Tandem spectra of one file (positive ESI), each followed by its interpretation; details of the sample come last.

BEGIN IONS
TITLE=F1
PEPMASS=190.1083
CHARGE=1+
84.081 10 C5H10N+
85.064 15 C5H9O+
102.092 13 C5H12NO+ loss of C3H4O3
112.077 6
119.000 5
125.984 6
128.021 7
143.953 5
143.997 5
144.101 100 C7H14NO2+ loss of CH2O2
145.103 5
148.097 22 C6H14NO3+ loss of C2H2O
166.011 6
190.106 37 precursor
END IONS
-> The ion is C8H16NO4+. Confidence 1.00. RT 1.2 min.

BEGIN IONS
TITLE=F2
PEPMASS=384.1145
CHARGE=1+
120.080 4
136.061 6 C5H6N5+
162.078 11 C9H10N2O+•
163.081 2
188.058 9
192.051 4
200.108 2
206.066 3
234.067 6
252.072 100 C9H10N5O4+
253.079 10
349.146 3
367.150 8
367.301 3
384.116 63 precursor
END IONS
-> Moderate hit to S-N6-succinyladenosine, O=C(O)CC(Nc1ncnc2c1ncn2C1OC(CO)C(O)C1O)C(=O)O; C14H17N5O8 as [M+H]+. The formula is firmer than the structure. Belongs to Nucleosides, nucleotides, and analogues / Purine nucleosides. RT 2.2 min.

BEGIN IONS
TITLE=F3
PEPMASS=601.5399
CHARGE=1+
89.058 10
99.116 4
133.085 7
135.117 11 C10H15+
143.085 3
143.104 4
153.044 3
153.127 4
157.114 4
177.112 4
177.170 4
188.104 4
199.122 4
209.119 4
213.182 3
227.206 4
228.210 3
235.249 4
247.243 7 C18H31+
248.240 5
253.087 4
254.158 7
265.252 33 C18H33O+
266.256 7
283.263 100 C18H35O2+
284.269 26
285.267 7
362.855 4
415.253 6
441.330 3
527.314 4
536.256 4
552.389 5
583.364 4
583.432 4
599.378 4
END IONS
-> The ion is C36H73O6+. Confidence 0.92. RT 6.6 min.

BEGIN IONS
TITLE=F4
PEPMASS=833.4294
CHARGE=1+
136.063 4
137.075 6
145.101 4 C11H13+
155.031 5 C5H8NaO4+
164.931 6
185.044 4 C8H9O5+
200.054 5
244.110 4 C15H16O3+•
270.056 4
281.061 4 C11H14NaO7+
301.149 5 C11H25O9+
328.202 5
343.058 10
361.073 20 C12H18NaO11+
362.083 5
373.182 5 C16H30NaO8+
379.086 7
379.183 5
395.227 5 C18H35O9+
402.775 4
406.369 4
425.045 4
471.254 4 C22H40NaO9+
472.213 10
495.334 11
496.359 4
503.148 5 C23H28NaO11+
522.269 6 C24H42O12+•
599.169 4
644.989 4
767.077 4
791.384 6 C39H60NaO15+ loss of C3H6
801.165 4
816.646 4
820.862 5
833.427 100 precursor
END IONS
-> The ion is C42H66NaO15+. Confidence 0.94. RT 4.4 min.

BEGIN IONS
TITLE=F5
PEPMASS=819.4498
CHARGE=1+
83.088 1
175.118 1
185.038 1
203.180 2 C15H23+
241.029 1
269.063 6 C10H14NaO7+
270.066 1
272.076 1
281.065 3 C13H13O7+
299.075 10
300.079 1
329.870 1
335.026 1 C11H11O12+
343.066 5 C14H15O10+
356.039 1
361.076 27 C14H17O11+
362.079 2
379.089 2 C14H19O12+
418.214 2
419.203 1
427.223 2
427.714 1
441.377 1
518.993 1
529.444 1
557.366 1
657.391 1
711.802 1
728.431 1
735.415 1
736.433 1
788.950 1
816.432 3
816.945 4
817.439 2
819.452 100 precursor
END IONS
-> Likely formula C42H68O14 ([M+Na]+, ion C42H68NaO14+). Confidence 0.99. RT 5.0 min.
Chance of each structure for C42H68O14 [M+Na]+: Soyasaponin III, CC1(C)CC(O)C2(C)CCC3(C)C(=CCC4C5(C)CCC(OC6OC(C(=O)O)C(O)C(O)C6OC6OC(CO)C(O)C(O)C6O)C(C)(CO)C5CCC43C)C2C1 (45%); CC1(C)CC2C3=CCC4C5(C)CCC(OC6OC(C(=O)O)C(O)C(O)C6OC6OC(CO)C(O)C(O)C6O)C(C)(CO)C5CCC4(C)C3(C)CCC2(C)CC1O (6%); CC1(C)CCC2(C(=O)O)CCC3(C)C(CCC4C5(C)CCCC(C)(OC6OC(C(=O)O)C(O)C(O)C6OC6OC(CO)C(O)C(O)C6O)C5CCC43C)C2(C)C1 (6%); CC1(C)CCC2(CO)C(O)CC3(C)C(=CCC4C5(C)CCC(OC6OC(C(=O)O)C(O)C(O)C6OC6OC(CO)C(O)C(O)C6O)C(C)(C)C5CCC43C)C2C1 (4%); something else (39%)

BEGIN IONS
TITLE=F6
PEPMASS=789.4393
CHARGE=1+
149.130 1
170.995 2
177.100 1
181.009 2 C6H6NaO5+
203.043 1
215.180 1 C16H23+
217.030 2
219.113 1
231.015 1
239.052 7 C9H12NaO6+
249.030 1
313.052 7 C11H14NaO9+
331.063 26 C11H16NaO10+
332.072 5
333.067 2
349.076 2
376.165 1
413.166 1
471.838 1
479.101 1
481.365 6
481.421 1 C28H58NaO4+
482.372 2
561.242 1
563.353 1 C30H52NaO8+
587.352 2 C32H52NaO8+
629.370 1 C36H53O9+
632.410 2
658.401 1
695.042 1
778.051 1
786.439 6
786.861 1
786.941 6
787.434 5
789.441 100 precursor
END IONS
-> The ion is C41H66NaO13+. Confidence 0.98. RT 5.0 min.
Chance of each structure for C41H66O13 [M+Na]+: Soyasaponin IV, CC1(C)CC(O)C2(C)CCC3(C)C(=CCC4C5(C)CCC(OC6OC(C(=O)O)C(O)C(O)C6OC6OCC(O)C(O)C6O)C(C)(CO)C5CCC43C)C2C1 (15%); CC1(C)CC(O)C2(C)CCC3(C)C(=CCC4C5(C)CCC(OC6OC(C(=O)O)C(O)C(O)C6OC6OC(CO)C(O)C6O)C(C)(CO)C5CCC43C)C2C1 (3%); something else (82%)

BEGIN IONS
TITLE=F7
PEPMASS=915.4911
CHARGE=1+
115.037 10
135.119 10
141.015 14
147.115 12
161.132 6 C12H17+
189.160 15
201.165 9
203.178 14 C15H23+
205.159 6 C14H21O+
215.177 17
219.172 7
227.179 6 C17H23+
231.178 12
241.192 6
245.188 9 C17H25O+
273.061 6 C11H13O8+
363.307 6
381.322 11
409.348 15 C29H45O+
421.346 80 C30H45O+
422.351 21
423.364 6
439.356 100 C30H47O2+
440.361 36
441.363 7
457.364 14 C30H49O3+
571.401 15
572.413 7
589.405 22 C35H57O7+
597.380 12
615.390 17
616.405 7
634.377 6
783.444 13
784.457 6
915.498 7 precursor
END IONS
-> Likely formula C46H74O18 ([M+H]+, ion C46H75O18+). Confidence 0.94. RT 3.9 min.

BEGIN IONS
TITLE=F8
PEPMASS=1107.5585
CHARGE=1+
91.039 7 C3H7O3+
127.040 12
133.101 8 C10H13+
141.018 29 C6H5O4+
145.046 15
163.060 30 C6H11O5+
177.042 9
191.179 11 C14H23+
201.164 15 C15H21+
203.178 10 C15H23+
215.178 8 C16H23+
219.174 13 C15H23O+
227.176 6
245.187 15
253.194 9
269.229 6
339.088 11
381.313 8 C27H41O+
421.346 88 C30H45O+
422.349 25
423.362 16 C30H47O+
439.356 100 C30H47O2+
440.362 26
457.372 17
501.143 8
554.390 6
571.396 14
572.395 7
589.403 14
597.380 9
615.377 9
765.444 7
783.456 15
784.457 6
945.523 9
1107.557 44 precursor
END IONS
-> [M+H]+ of C53H86O24; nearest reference C1(C)(C)CC2C3=CCC4C5(C)CCC(OC6OC(C(=O)O)C(O)C(O)C6OC6OC(CO)C(O)C(O)C6O)C(C)(CO)C5CCC4(C)C3(C)CCC2(C)C(OC2OCC(O)C(OC3OC(CO)C(O)C(O)C3O)C2O)C1O, or a close isomer. Belongs to Prenol lipids. RT 3.7 min.

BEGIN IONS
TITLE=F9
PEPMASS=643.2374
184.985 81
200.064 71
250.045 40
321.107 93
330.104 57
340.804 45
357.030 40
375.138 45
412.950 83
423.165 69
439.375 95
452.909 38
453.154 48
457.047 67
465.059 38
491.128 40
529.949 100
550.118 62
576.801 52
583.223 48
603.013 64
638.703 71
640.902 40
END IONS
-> No annotation. RT 2.1 min.

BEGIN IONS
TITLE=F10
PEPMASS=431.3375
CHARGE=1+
84.090 6
85.102 5
98.979 4
131.049 7 C9H7O+
165.088 6
166.085 22
170.076 7
200.022 5
208.905 8
213.007 6
243.224 6
302.868 4
311.244 5
311.293 100 C20H39O2+
312.298 7
313.296 6
321.173 6
351.178 4
351.358 5
380.425 4
395.793 4
429.269 5
429.362 4
END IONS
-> The ion is C24H47O6+. Confidence 0.92. RT 8.1 min.

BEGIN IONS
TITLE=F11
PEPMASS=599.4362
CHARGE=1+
99.079 4
102.067 2
115.075 9 C6H11O2+
117.091 100 C6H13O2+
118.092 5
124.082 2
175.133 59 C9H19O3+
176.133 3
210.120 2
233.175 28 C12H25O4+
234.174 2
245.198 2
251.187 3
271.171 2
291.217 10 C15H31O5+
292.219 3
299.166 2
309.224 3
349.263 5
407.302 3
597.338 6
599.434 14 precursor
END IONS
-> PPG (10), CC(O)COC(C)COC(C)COC(C)COC(C)COC(C)COC(C)COC(C)COC(C)COC(C)CO or a close isomer (C30H62O11, [M+H]+). Class: Organooxygen compounds. Confidence 0.93. RT 5.1 min.
Chance of each structure for C30H62O11 [M+H]+: PPG (10), CC(O)COC(C)COC(C)COC(C)COC(C)COC(C)COC(C)COC(C)COC(C)COC(C)CO (49%); CC(O)COC(C)COC(C)COC(C)COC(C)COCC(C)OCC(C)OCC(C)OCC(C)OCC(C)O (9%); something else (42%)

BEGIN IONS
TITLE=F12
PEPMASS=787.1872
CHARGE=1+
89.057 8
121.064 7 C8H9O+
149.025 18
175.041 9
193.049 100 C10H9O4+
194.056 11 C10H10O4+•
222.149 12
237.076 47 C12H13O5+
238.080 16
252.167 7
265.166 6
297.055 9
304.198 7
360.068 7
385.092 29 C20H17O8+
429.109 17
431.240 7
473.252 8
479.121 7
489.214 6
551.240 9
559.017 7
577.139 30
578.128 12 C26H26O15+•
604.831 8
605.402 6
616.852 7
621.175 15 C36H29O10+
622.195 8
669.045 8
669.342 7
693.468 13
767.698 8
769.173 26 C40H33O16+ loss of H2O
770.181 13 C40H34O16+•
783.371 8
END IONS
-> The ion is C40H35O17+. Confidence 0.92. RT 5.8 min.
Chance of each structure for C40H34O17 [M+H]+: O=C(O)c1ccc(C(=O)OCCOC(=O)c2ccc(C(=O)OCCOC(=O)c3ccc(C(=O)OCCOC(=O)c4ccc(C(=O)OCCO)cc4)cc3)cc2)cc1 (32%); something else (68%)

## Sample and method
Sample origin: Homo sapiens
Mass spectrometer: maXis impact HD
Material: stool (fecal swab)
Method: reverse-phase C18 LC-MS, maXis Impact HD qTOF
Extract: 90% ethanol-water
Data set: American Gut Phase 1 - Metabolomics
